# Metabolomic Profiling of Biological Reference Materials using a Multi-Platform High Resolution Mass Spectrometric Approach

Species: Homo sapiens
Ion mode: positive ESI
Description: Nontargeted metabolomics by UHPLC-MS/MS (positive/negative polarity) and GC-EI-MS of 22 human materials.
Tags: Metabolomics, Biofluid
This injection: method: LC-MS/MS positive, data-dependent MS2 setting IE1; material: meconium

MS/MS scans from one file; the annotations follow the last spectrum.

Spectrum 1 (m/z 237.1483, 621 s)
71.049 25 C4H7O+
83.049 78 C5H7O+
93.070 26 C7H9+
95.049 22 C6H7O+
95.085 24 C7H11+
99.081 35 C6H11O+
107.086 26 C8H11+
109.101 21 C8H13+
119.086 24 C9H11+
121.065 27 C8H9O+
121.101 100 C9H13+
133.102 31 C10H13+
135.080 21 C9H11O+
145.101 22 C11H13+ (C3H8O3 lost)
151.112 36 C10H15O+ (C4H6O2 lost)
177.127 27 C12H17O+ (C2H4O2 lost)
191.144 34 C13H19O+ (CH2O2 lost)
195.117 35
219.101 22
219.138 62 C14H19O2+ (H2O lost)
219.173 34
237.146 52 C14H21O3+ (precursor)
Spectrum 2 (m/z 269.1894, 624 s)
81.070 4 C6H9+
95.085 4 C7H11+
97.065 6 C6H9O+
107.085 5 C8H11+
109.065 2 C7H9O+
123.080 4 C8H11O+
131.085 2 C10H11+
145.101 3 C11H13+
155.086 4 C12H11+
157.101 4 C12H13+
159.117 32 C12H15+
171.117 2 C13H15+ (C6H10O lost)
173.132 10 C13H17+ (C6H8O lost)
187.112 14 C13H15O+ (C6H10 lost)
195.117 4 C15H15+ (C4H10O lost)
209.133 4 C16H17+ (C3H8O lost)
211.148 6 C16H19+ (C3H6O lost)
213.127 6 C15H17O+ (C4H8 lost)
225.164 10 C17H21+ (C2H4O lost)
241.195 2 C18H25+ (CO lost)
251.179 29 C19H23+ (H2O lost)
269.190 100 C19H25O+ (precursor)
Spectrum 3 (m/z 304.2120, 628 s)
60.081 10 C3H10N+
85.028 59 C4H5O2+
97.101 3 C7H13+
103.039 4 C4H7O3+
125.096 6 C8H13O+
143.107 2 C8H15O2+
145.050 12 C6H9O4+
203.070 3
227.128 7 C12H19O4+ (C3H11NO lost)
245.138 8 C12H21O5+ (C3H9N lost)
304.212 100 C15H30NO5+ (precursor)
Spectrum 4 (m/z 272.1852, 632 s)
60.081 10 C3H10N+
85.028 100 C4H5O2+
111.080 21 C7H11O+
129.091 8 C7H13O2+
213.112 58 C11H17O4+ (C3H9N lost)
252.132 25
254.198 6
272.185 94 C14H26NO4+ (precursor)
Spectrum 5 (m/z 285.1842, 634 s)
81.070 19 C6H9+
93.070 6 C7H9+
95.085 7 C7H11+
105.070 8 C8H9+
107.085 6 C8H11+
121.101 6 C9H13+
131.085 7 C10H11+
143.085 6 C11H11+
145.101 7 C11H13+
157.101 9 C12H13+
159.117 7 C12H15+
185.133 8 C14H17+
197.133 6 C15H17+ (C4H8O2 lost)
199.148 7 C15H19+ (C4H6O2 lost)
201.127 10 C14H17O+ (C5H8O lost)
211.148 20 C16H19+ (C3H6O2 lost)
225.164 5 C17H21+ (C2H4O2 lost)
239.179 16 C18H23+ (CH2O2 lost)
249.164 9 C19H21+ (2 H2O lost)
267.174 54 C19H23O+ (H2O lost)
267.209 7
285.185 100 C19H25O2+ (precursor)

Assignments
1 (237.1483): Ion C14H21O3+, likely [M+H]+ of C14H20O3; structure open.
2 (269.1894): Ion formula C19H25O+; adduct and structure open. Class: Steroids and steroid derivatives.
3 (304.2120): Lipid: CAR 8:0;O (C15H29NO5, [M+H]+). Only the carbons, unsaturation and extra oxygens of the chain are known.
4 (272.1852): CAR 7:1, C14H25NO4, [M+H]+; acylcarnitine by its class-specific fragments.
5 (285.1842): Ion formula C19H25O2+; adduct and structure open.
